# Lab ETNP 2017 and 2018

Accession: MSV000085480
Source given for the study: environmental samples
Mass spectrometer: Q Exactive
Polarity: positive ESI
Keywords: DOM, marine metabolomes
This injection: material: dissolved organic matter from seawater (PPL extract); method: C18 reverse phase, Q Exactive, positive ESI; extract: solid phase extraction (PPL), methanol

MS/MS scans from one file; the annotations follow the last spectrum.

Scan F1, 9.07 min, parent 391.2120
95.086 / 18 C7H11+, 99.092 / 22,
109.101 / 19 C8H13+, 119.085 / 18 C9H11+,
121.101 / 19 C9H13+, 133.101 / 25 C10H13+,
135.080 / 16 C9H11O+, 145.101 / 20 C11H13+,
149.023 / 100 C8H5O3+, 149.096 / 17 C10H13O+,
157.101 / 21 C12H13+, 159.117 / 17 C12H15+,
161.096 / 16 C11H13O+, 173.097 / 20 C12H13O+,
239.144 / 16 C17H19O+, 271.168 / 17 C18H23O2+,
281.153 / 17 C19H21O2+, 313.180 / 21 C20H25O3+ loss of C2H6O3,
341.175 / 18 C21H25O4+ loss of CH6O2, 359.183 / 21,
373.201 / 23 C22H29O5+ loss of H2O, 391.214 / 80 C22H31O6+ (precursor)
Scan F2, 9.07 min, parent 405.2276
93.070 / 13 C7H9+, 95.049 / 11 C6H7O+,
95.086 / 10 C7H11+, 107.086 / 12 C8H11+,
119.086 / 12 C9H11+, 121.101 / 12 C9H13+,
123.080 / 14 C8H11O+, 133.101 / 11 C10H13+,
135.080 / 13 C9H11O+, 145.101 / 14 C11H13+,
157.102 / 13 C12H13+, 159.117 / 10 C12H15+,
171.117 / 14 C13H15+, 261.148 / 100 C16H21O3+,
263.127 / 19 C15H19O4+, 278.151 / 11 C16H22O4+•,
327.159 / 12 C20H23O4+ loss of C3H10O2, 355.191 / 12 C22H27O4+ loss of CH6O2,
369.206 / 10 C23H29O4+ loss of 2 H2O, 373.163 / 14,
387.217 / 12 C23H31O5+ loss of H2O, 405.226 / 61 C23H33O6+ (precursor)
Scan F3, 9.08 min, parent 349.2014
107.086 / 39 C8H11+, 119.086 / 41 C9H11+,
121.101 / 67 C9H13+, 133.101 / 28 C10H13+,
145.102 / 38 C11H13+, 161.096 / 35 C11H13O+,
163.112 / 54 C11H15O+, 195.138 / 48 C12H19O2+,
197.132 / 34 C15H17+, 211.148 / 31 C16H19+,
215.107 / 29 C14H15O2+, 229.122 / 33 C15H17O2+,
239.144 / 28 C17H19O+, 253.159 / 27 C18H21O+ loss of C2H8O4,
257.153 / 35 C17H21O2+ loss of C3H8O3, 271.169 / 62 C18H23O2+ loss of C2H6O3,
285.184 / 30 C19H25O2+ loss of CH2O2 + H2O, 289.180 / 36 C18H25O3+ loss of C2H4O2,
299.164 / 58 C19H23O3+ loss of CH6O2, 317.175 / 74 C19H25O4+ loss of CH4O,
331.191 / 52 C20H27O4+ loss of H2O, 349.201 / 100 C20H29O5+ (precursor)
Scan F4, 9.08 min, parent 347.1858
95.086 / 24 C7H11+, 119.086 / 24 C9H11+,
171.117 / 33 C13H15+, 173.096 / 24 C12H13O+,
185.133 / 23 C14H17+, 213.092 / 30 C14H13O2+,
213.128 / 25 C15H17O+, 223.149 / 37 C17H19+,
227.106 / 25 C15H15O2+, 227.141 / 24,
241.159 / 33 C17H21O+, 255.137 / 23 C17H19O2+ loss of C3H8O3,
265.159 / 29 C19H21O+ loss of CH6O4, 269.154 / 33 C18H21O2+ loss of C2H6O3,
283.169 / 45 C19H23O2+ loss of CH2O2 + H2O, 287.163 / 41 C18H23O3+ loss of C2H4O2,
297.185 / 31, 301.179 / 34 C19H25O3+ loss of CH2O2,
315.159 / 32 C19H23O4+ loss of CH4O, 315.195 / 52,
329.175 / 53 C20H25O4+ loss of H2O, 347.185 / 100 C20H27O5+ (precursor)
Scan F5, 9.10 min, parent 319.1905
107.086 / 26 C8H11+, 121.101 / 29 C9H13+,
133.101 / 24 C10H13+, 137.096 / 42 C9H13O+,
145.101 / 25 C11H13+, 149.096 / 21 C10H13O+,
157.102 / 29 C12H13+, 159.117 / 43 C12H15+,
171.117 / 26 C13H15+, 185.132 / 25 C14H17+,
199.112 / 23 C14H15O+, 199.148 / 21 C15H19+,
201.127 / 20 C14H17O+, 213.128 / 24 C15H17O+,
217.123 / 22 C14H17O2+, 241.159 / 24 C17H21O+ loss of C2H6O3,
259.132 / 26 C16H19O3+ loss of C3H8O, 259.170 / 27 C17H23O2+ loss of C2H4O2,
273.185 / 38 C18H25O2+ loss of CH2O2, 287.164 / 26 C18H23O3+ loss of CH4O,
301.180 / 46 C19H25O3+ loss of H2O, 319.190 / 100 C19H27O4+ (precursor)
Scan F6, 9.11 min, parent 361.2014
107.085 / 33 C8H11+, 109.101 / 23 C8H13+,
119.086 / 34 C9H11+, 121.101 / 23 C9H13+,
131.086 / 22 C10H11+, 133.101 / 30 C10H13+,
157.101 / 22 C12H13+, 161.096 / 21 C11H13O+,
171.117 / 26 C13H15+, 173.133 / 21 C13H17+,
255.137 / 26 C17H19O2+, 269.154 / 40 C18H21O2+ loss of C3H8O3,
283.168 / 36 C19H23O2+ loss of C2H6O3, 301.144 / 22 C18H21O4+ loss of C3H8O,
301.180 / 26 C19H25O3+ loss of C2H4O2, 315.195 / 29 C20H27O3+ loss of CH2O2,
325.216 / 26, 329.138 / 23,
329.175 / 34 C20H25O4+ loss of CH4O, 343.190 / 39 C21H27O4+ loss of H2O,
343.228 / 28, 361.201 / 100 C21H29O5+ (precursor)
Scan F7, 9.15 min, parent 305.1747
105.070 / 23 C8H9+, 109.065 / 24 C7H9O+,
119.085 / 25 C9H11+, 121.101 / 22 C9H13+,
133.101 / 27 C10H13+, 145.101 / 23 C11H13+,
157.101 / 36 C12H13+, 159.117 / 27 C12H15+,
161.096 / 21 C11H13O+, 171.117 / 23 C13H15+,
175.112 / 22 C12H15O+, 185.133 / 27 C14H17+,
199.112 / 22 C14H15O+, 219.139 / 24 C14H19O2+ loss of C4H6O2,
227.144 / 28 C16H19O+ loss of C2H6O3, 245.117 / 23 C15H17O3+ loss of C3H8O,
245.153 / 53 C16H21O2+ loss of C2H4O2, 259.169 / 32 C17H23O2+ loss of CH2O2,
263.165 / 23 C16H23O3+ loss of C2H2O, 287.164 / 52 C18H23O3+ loss of H2O,
287.200 / 21, 305.175 / 100 C18H25O4+ (precursor)
Scan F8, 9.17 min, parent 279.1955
105.070 / 2 C8H9+, 107.085 / 2 C8H11+,
117.070 / 2, 119.086 / 4 C9H11+,
121.101 / 2 C9H13+, 131.085 / 4 C10H11+,
133.101 / 2 C10H13+, 135.080 / 2,
145.101 / 23 C11H13+, 147.117 / 2 C11H15+,
159.117 / 23 C12H15+, 163.112 / 4 C11H15O+,
173.096 / 2, 173.133 / 3 C13H17+,
177.091 / 2, 191.107 / 15 C12H15O2+ loss of C5H12O,
201.164 / 25 C15H21+ loss of C2H6O3, 205.123 / 9 C13H17O2+ loss of C4H10O,
205.159 / 16 C14H21O+ loss of C3H6O2, 219.174 / 7 C15H23O+ loss of C2H4O2,
247.169 / 100 C16H23O2+ loss of CH4O, 279.195 / 12 C17H27O3+ (precursor)
Scan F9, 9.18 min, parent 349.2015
107.085 / 35 C8H11+, 119.086 / 46 C9H11+,
121.101 / 46 C9H13+, 133.101 / 32 C10H13+,
145.101 / 43 C11H13+, 159.117 / 40 C12H15+,
161.096 / 41 C11H13O+, 163.112 / 36 C11H15O+,
171.117 / 33 C13H15+, 173.096 / 33 C12H13O+,
211.112 / 30, 229.122 / 33 C15H17O2+,
257.154 / 38 C17H21O2+ loss of C3H8O3, 271.169 / 47 C18H23O2+ loss of C2H6O3,
285.185 / 33 C19H25O2+ loss of CH2O2 + H2O, 289.180 / 31 C18H25O3+ loss of C2H4O2,
299.164 / 62 C19H23O3+ loss of CH6O2, 303.196 / 31 C19H27O3+ loss of CH2O2,
317.138 / 31, 317.174 / 53 C19H25O4+ loss of CH4O,
331.190 / 59 C20H27O4+ loss of H2O, 349.201 / 100 C20H29O5+ (precursor)
Scan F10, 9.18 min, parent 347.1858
93.070 / 19 C7H9+, 95.086 / 17 C7H11+,
107.086 / 23 C8H11+, 119.086 / 22 C9H11+,
145.101 / 22 C11H13+, 157.102 / 18 C12H13+,
159.117 / 21 C12H15+, 171.117 / 20 C13H15+,
173.096 / 18 C12H13O+, 209.132 / 20 C16H17+,
213.127 / 18 C15H17O+, 227.143 / 21 C16H19O+,
241.160 / 20 C17H21O+, 255.138 / 23 C17H19O2+ loss of C3H8O3,
269.154 / 36 C18H21O2+ loss of C2H6O3, 283.169 / 20 C19H23O2+ loss of CH2O2 + H2O,
287.164 / 30 C18H23O3+ loss of C2H4O2, 297.148 / 18 C19H21O3+ loss of CH6O2,
301.180 / 24 C19H25O3+ loss of CH2O2, 315.158 / 28 C19H23O4+ loss of CH4O,
329.175 / 40 C20H25O4+ loss of H2O, 347.185 / 100 C20H27O5+ (precursor)
Scan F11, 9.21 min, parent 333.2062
95.086 / 29 C7H11+, 97.065 / 27 C6H9O+,
113.096 / 54 C7H13O+, 145.101 / 23 C11H13+,
155.107 / 100 C9H15O2+, 157.102 / 21 C12H13+,
159.117 / 22 C12H15+, 171.117 / 27 C13H15+,
185.133 / 22 C14H17+, 187.112 / 20 C13H15O+,
213.128 / 23 C15H17O+, 227.143 / 20 C16H19O+,
255.175 / 39 C18H23O+ loss of C2H6O3, 273.149 / 22 C17H21O3+ loss of C3H8O,
273.183 / 21, 287.200 / 32 C19H27O2+ loss of CH2O2,
297.184 / 28 C20H25O2+ loss of 2 H2O, 301.143 / 20,
301.180 / 24 C19H25O3+ loss of CH4O, 315.158 / 21,
315.195 / 51 C20H27O3+ loss of H2O, 333.206 / 56 C20H29O4+ (precursor)
Scan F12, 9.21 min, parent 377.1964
81.070 / 28 C6H9+, 95.086 / 30 C7H11+,
107.086 / 26 C8H11+, 109.065 / 29 C7H9O+,
119.085 / 37 C9H11+, 121.101 / 36 C9H13+,
123.081 / 27 C8H11O+, 133.101 / 31 C10H13+,
145.101 / 28 C11H13+, 161.096 / 28 C11H13O+,
171.117 / 31 C13H15+, 197.133 / 31 C15H17+,
267.138 / 32 C18H19O2+, 271.169 / 31 C18H23O2+,
281.154 / 32 C19H21O2+ loss of C2H8O4, 285.149 / 33 C18H21O3+ loss of C3H8O3,
299.164 / 39 C19H23O3+ loss of C2H6O3, 317.175 / 34 C19H25O4+ loss of C2H4O2,
327.159 / 34 C20H23O4+ loss of CH6O2, 345.170 / 45 C20H25O5+ loss of CH4O,
359.185 / 45 C21H27O5+ loss of H2O, 377.195 / 100 C21H29O6+ (precursor)
Scan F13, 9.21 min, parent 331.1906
95.085 / 16 C7H11+, 119.085 / 18 C9H11+,
143.086 / 14 C11H11+, 145.101 / 19 C11H13+,
157.101 / 21 C12H13+, 159.117 / 16 C12H15+,
171.118 / 14 C13H15+, 183.117 / 20 C14H15+,
187.111 / 14 C13H15O+, 197.133 / 16 C15H17+,
211.112 / 15 C15H15O+, 225.128 / 17 C16H17O+,
239.144 / 20 C17H19O+ loss of C3H8O3, 253.159 / 19 C18H21O+ loss of C2H6O3,
257.152 / 15, 271.133 / 18 C17H19O3+ loss of C3H8O,
271.169 / 27 C18H23O2+ loss of C2H4O2, 285.185 / 33 C19H25O2+ loss of CH2O2,
299.164 / 27 C19H23O3+ loss of CH4O, 313.180 / 43 C20H25O3+ loss of H2O,
313.216 / 15, 331.190 / 100 C20H27O4+ (precursor)
Scan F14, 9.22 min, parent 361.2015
95.085 / 30 C7H11+, 105.070 / 30 C8H9+,
107.086 / 28 C8H11+, 119.085 / 30 C9H11+,
121.101 / 29 C9H13+, 145.101 / 26 C11H13+,
149.096 / 24 C10H13O+, 157.101 / 26 C12H13+,
159.117 / 30 C12H15+, 171.116 / 24 C13H15+,
195.117 / 26 C15H15+, 198.149 / 37,
209.134 / 26, 255.139 / 29 C17H19O2+,
269.154 / 30 C18H21O2+ loss of C3H8O3, 283.169 / 39 C19H23O2+ loss of C2H6O3,
301.179 / 28 C19H25O3+ loss of C2H4O2, 311.164 / 34 C20H23O3+ loss of CH6O2,
315.195 / 28 C20H27O3+ loss of CH2O2, 329.175 / 54 C20H25O4+ loss of CH4O,
343.190 / 54 C21H27O4+ loss of H2O, 361.201 / 100 C21H29O5+ (precursor)
Scan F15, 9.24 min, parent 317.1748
81.070 / 17 C6H9+, 107.086 / 24 C8H11+,
119.086 / 27 C9H11+, 133.101 / 24 C10H13+,
145.101 / 26 C11H13+, 157.101 / 19 C12H13+,
159.117 / 20 C12H15+, 169.101 / 22 C13H13+,
171.117 / 25 C13H15+, 173.096 / 17 C12H13O+,
185.132 / 19 C14H17+, 197.133 / 22 C15H17+,
211.111 / 20 C15H15O+, 225.128 / 20 C16H17O+ loss of C3H8O3,
239.144 / 25 C17H19O+ loss of C2H6O3, 243.139 / 22 C16H19O2+ loss of C3H6O2,
257.154 / 38 C17H21O2+ loss of C2H4O2, 271.169 / 25 C18H23O2+ loss of CH2O2,
285.148 / 27 C18H21O3+ loss of CH4O, 299.164 / 45 C19H23O3+ loss of H2O,
299.200 / 26, 317.174 / 100 C19H25O4+ (precursor)
Scan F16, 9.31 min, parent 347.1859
95.086 / 25 C7H11+, 119.086 / 28 C9H11+,
121.101 / 21 C9H13+, 145.101 / 28 C11H13+,
157.101 / 29 C12H13+, 159.080 / 22 C11H11O+,
159.117 / 23 C12H15+, 171.116 / 23 C13H15+,
173.096 / 23 C12H13O+, 175.112 / 26 C12H15O+,
213.128 / 26 C15H17O+, 227.143 / 24 C16H19O+,
241.159 / 22 C17H21O+, 255.138 / 26 C17H19O2+ loss of C3H8O3,
269.154 / 35 C18H21O2+ loss of C2H6O3, 287.164 / 33 C18H23O3+ loss of C2H4O2,
297.148 / 30 C19H21O3+ loss of CH6O2, 301.179 / 26 C19H25O3+ loss of CH2O2,
315.158 / 31 C19H23O4+ loss of CH4O, 329.174 / 41 C20H25O4+ loss of H2O,
329.211 / 26, 347.185 / 100 C20H27O5+ (precursor)
Scan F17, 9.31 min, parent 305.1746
105.070 / 26 C8H9+, 107.085 / 26 C8H11+,
111.044 / 26 C6H7O2+, 119.086 / 29 C9H11+,
133.101 / 30 C10H13+, 135.081 / 27 C9H11O+,
143.086 / 25 C11H11+, 145.101 / 26 C11H13+,
157.101 / 34 C12H13+, 159.117 / 36 C12H15+,
171.117 / 41 C13H15+, 185.096 / 28 C13H13O+,
185.132 / 29 C14H17+, 213.127 / 28 C15H17O+ loss of C3H8O3,
227.143 / 39 C16H19O+ loss of C2H6O3, 231.138 / 25 C15H19O2+ loss of C3H6O2,
245.154 / 43 C16H21O2+ loss of C2H4O2, 259.169 / 42 C17H23O2+ loss of CH2O2,
273.148 / 44 C17H21O3+ loss of CH4O, 287.164 / 60 C18H23O3+ loss of H2O,
287.200 / 29, 305.174 / 100 C18H25O4+ (precursor)
Scan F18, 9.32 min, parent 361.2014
93.070 / 27 C7H9+, 105.070 / 25 C8H9+,
107.085 / 31 C8H11+, 119.086 / 29 C9H11+,
133.101 / 25 C10H13+, 145.101 / 25 C11H13+,
157.101 / 25 C12H13+, 171.117 / 25 C13H15+,
187.111 / 25 C13H15O+, 195.117 / 25 C15H15+,
199.111 / 26 C14H15O+, 227.143 / 24 C16H19O+,
241.158 / 26 C17H21O+, 255.137 / 26,
269.153 / 35 C18H21O2+ loss of C3H8O3, 283.169 / 41 C19H23O2+ loss of C2H6O3,
301.179 / 37 C19H25O3+ loss of C2H4O2, 311.162 / 35,
329.175 / 43 C20H25O4+ loss of CH4O, 343.123 / 36,
343.191 / 39 C21H27O4+ loss of H2O, 361.200 / 100 C21H29O5+ (precursor)
Scan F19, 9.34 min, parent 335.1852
95.085 / 43 C7H11+, 105.070 / 46 C8H9+,
107.085 / 41 C8H11+, 109.101 / 38 C8H13+,
119.086 / 49 C9H11+, 135.080 / 37 C9H11O+,
145.101 / 41 C11H13+, 157.101 / 49 C12H13+,
159.117 / 41 C12H15+, 183.117 / 43 C14H15+,
201.128 / 46 C14H17O+, 215.143 / 42 C15H19O+,
229.158 / 39 C16H21O+, 243.138 / 64 C16H19O2+ loss of C3H8O3,
257.153 / 55 C17H21O2+ loss of C2H6O3, 275.164 / 45 C17H23O3+ loss of C2H4O2,
285.148 / 67 C18H21O3+ loss of CH6O2, 303.159 / 77 C18H23O4+ loss of CH4O,
317.174 / 71 C19H25O4+ loss of H2O, 317.211 / 42,
318.177 / 51, 335.185 / 100 C19H27O5+ (precursor)
Scan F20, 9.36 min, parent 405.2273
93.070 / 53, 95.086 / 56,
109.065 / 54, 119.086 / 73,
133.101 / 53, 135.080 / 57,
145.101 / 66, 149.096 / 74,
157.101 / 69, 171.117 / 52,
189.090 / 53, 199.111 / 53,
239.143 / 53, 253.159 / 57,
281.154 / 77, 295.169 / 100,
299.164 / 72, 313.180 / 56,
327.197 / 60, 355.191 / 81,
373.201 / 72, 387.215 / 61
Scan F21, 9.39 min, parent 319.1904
107.086 / 26 C8H11+, 113.060 / 23 C6H9O2+,
119.086 / 25 C9H11+, 139.112 / 29 C9H15O+,
157.101 / 30 C12H13+, 159.117 / 25 C12H15+,
171.116 / 33 C13H15+, 185.132 / 26 C14H17+,
199.148 / 25 C15H19+, 203.106 / 27 C13H15O2+,
213.128 / 29 C15H17O+, 227.143 / 28 C16H19O+ loss of C3H8O3,
241.159 / 34 C17H21O+ loss of C2H6O3, 245.153 / 30 C16H21O2+ loss of C3H6O2,
259.134 / 32 C16H19O3+ loss of C3H8O, 259.168 / 36 C17H23O2+ loss of C2H4O2,
273.185 / 38 C18H25O2+ loss of CH2O2, 283.169 / 24 C19H23O2+ loss of 2 H2O,
287.128 / 33, 287.164 / 45 C18H23O3+ loss of CH4O,
301.179 / 73 C19H25O3+ loss of H2O, 319.190 / 100 C19H27O4+ (precursor)
Scan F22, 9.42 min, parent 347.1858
93.070 / 24 C7H9+, 95.085 / 29 C7H11+,
107.086 / 27 C8H11+, 119.086 / 29 C9H11+,
145.101 / 26 C11H13+, 149.096 / 24 C10H13O+,
157.101 / 30 C12H13+, 159.117 / 26 C12H15+,
171.117 / 28 C13H15+, 213.127 / 25 C15H17O+,
241.159 / 24 C17H21O+, 255.138 / 30 C17H19O2+ loss of C3H8O3,
269.153 / 42 C18H21O2+ loss of C2H6O3, 283.169 / 30 C19H23O2+ loss of CH2O2 + H2O,
287.164 / 36 C18H23O3+ loss of C2H4O2, 297.149 / 26 C19H21O3+ loss of CH6O2,
301.180 / 34 C19H25O3+ loss of CH2O2, 315.159 / 38 C19H23O4+ loss of CH4O,
315.196 / 23, 329.174 / 40 C20H25O4+ loss of H2O,
329.211 / 37, 347.185 / 100 C20H27O5+ (precursor)
Scan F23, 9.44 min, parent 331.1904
95.085 / 21 C7H11+, 105.034 / 28 C7H5O+,
105.070 / 16 C8H9+, 107.086 / 19 C8H11+,
119.086 / 19 C9H11+, 133.101 / 21 C10H13+,
135.081 / 16 C9H11O+, 145.101 / 17 C11H13+,
157.102 / 18 C12H13+, 183.117 / 18 C14H15+,
197.132 / 17 C15H17+, 211.112 / 20 C15H15O+,
225.128 / 17 C16H17O+, 239.144 / 22 C17H19O+ loss of C3H8O3,
253.122 / 16 C17H17O2+ loss of C3H10O2, 253.158 / 23 C18H21O+ loss of C2H6O3,
257.154 / 20 C17H21O2+ loss of C3H6O2, 271.169 / 30 C18H23O2+ loss of C2H4O2,
285.185 / 30 C19H25O2+ loss of CH2O2, 299.164 / 30 C19H23O3+ loss of CH4O,
313.179 / 57 C20H25O3+ loss of H2O, 331.190 / 100 C20H27O4+ (precursor)
Scan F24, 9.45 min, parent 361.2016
95.085 / 24 C7H11+, 105.070 / 26 C8H9+,
107.086 / 28 C8H11+, 109.065 / 21 C7H9O+,
119.085 / 23 C9H11+, 121.101 / 21 C9H13+,
145.101 / 27 C11H13+, 157.101 / 26 C12H13+,
159.117 / 20 C12H15+, 161.096 / 19 C11H13O+,
171.116 / 20 C13H15+, 199.112 / 24 C14H15O+,
269.154 / 33 C18H21O2+ loss of C3H8O3, 283.169 / 37 C19H23O2+ loss of C2H6O3,
287.165 / 23 C18H23O3+ loss of C3H6O2, 301.179 / 31 C19H25O3+ loss of C2H4O2,
311.164 / 28 C20H23O3+ loss of CH6O2, 315.196 / 26 C20H27O3+ loss of CH2O2,
329.175 / 43 C20H25O4+ loss of CH4O, 343.190 / 35 C21H27O4+ loss of H2O,
343.228 / 19, 361.201 / 100 C21H29O5+ (precursor)
Scan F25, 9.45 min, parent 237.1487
85.065 / 11 C5H9O+, 93.070 / 8 C7H9+,
99.044 / 14 C5H7O2+, 105.070 / 11 C8H9+,
107.085 / 8 C8H11+, 119.086 / 11 C9H11+,
121.101 / 34 C9H13+, 131.086 / 10 C10H11+,
133.101 / 35 C10H13+, 139.039 / 7 C7H7O3+ loss of C7H14,
149.133 / 16 C11H17+ loss of C3H4O3, 151.112 / 8 C10H15O+ loss of C4H6O2,
159.117 / 8 C12H15+ loss of C2H6O3, 163.075 / 9 C10H11O2+ loss of C4H10O,
173.133 / 83 C13H17+ loss of CH2O2 + H2O, 175.148 / 10 C13H19+ loss of CH2O3,
177.127 / 48 C12H17O+ loss of C2H4O2, 191.143 / 25 C13H19O+ loss of CH2O2,
201.127 / 13 C14H17O+ loss of 2 H2O, 205.122 / 9 C13H17O2+ loss of CH4O,
219.138 / 50 C14H19O2+ loss of H2O, 237.148 / 100 C14H21O3+ (precursor)

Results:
F1 (391.2120): The ion is C22H31O6+.
F2 (405.2276): The ion is C23H33O6+.
F3 (349.2014): The ion is C20H29O5+.
F4 (347.1858): The ion is C20H27O5+.
F5 (319.1905): The ion is C19H27O4+.
F6 (361.2014): The ion is C21H29O5+.
F7 (305.1747): The ion is C18H25O4+. Estimated probability 1.00.
F8 (279.1955): Level 3: related to the [M+H]+ ion of Methyl jasmonate, CCC=CCC1C(=O)CCC1CC(=O)OC, with +C4H6 (+54.0470 Da). Formula C17H26O3, [M+H]+. The link is tentative.
F9 (349.2015): The ion is C20H29O5+.
F10 (347.1858): The ion is C20H27O5+.
F11 (333.2062): The ion is C20H29O4+. Estimated probability 0.99.
F12 (377.1964): The ion is C21H29O6+.
F13 (331.1906): The ion is C20H27O4+.
F14 (361.2015): The ion is C21H29O5+.
F15 (317.1748): The ion is C19H25O4+.
F16 (347.1859): The ion is C20H27O5+. Estimated probability 1.00.
F17 (305.1746): The ion is C18H25O4+.
F18 (361.2014): The ion is C21H29O5+. Estimated probability 1.00.
F19 (335.1852): The ion is C19H27O5+. Estimated probability 1.00.
F20 (405.2273): Not annotated.
F21 (319.1904): The ion is C19H27O4+.
F22 (347.1858): The ion is C20H27O5+.
F23 (331.1904): The ion is C20H27O4+.
F24 (361.2016): The ion is C21H29O5+. Estimated probability 1.00.
F25 (237.1487): C14H21O3+; most likely C14H20O3 as [M+H]+. No structure assigned. Estimated probability 0.92.
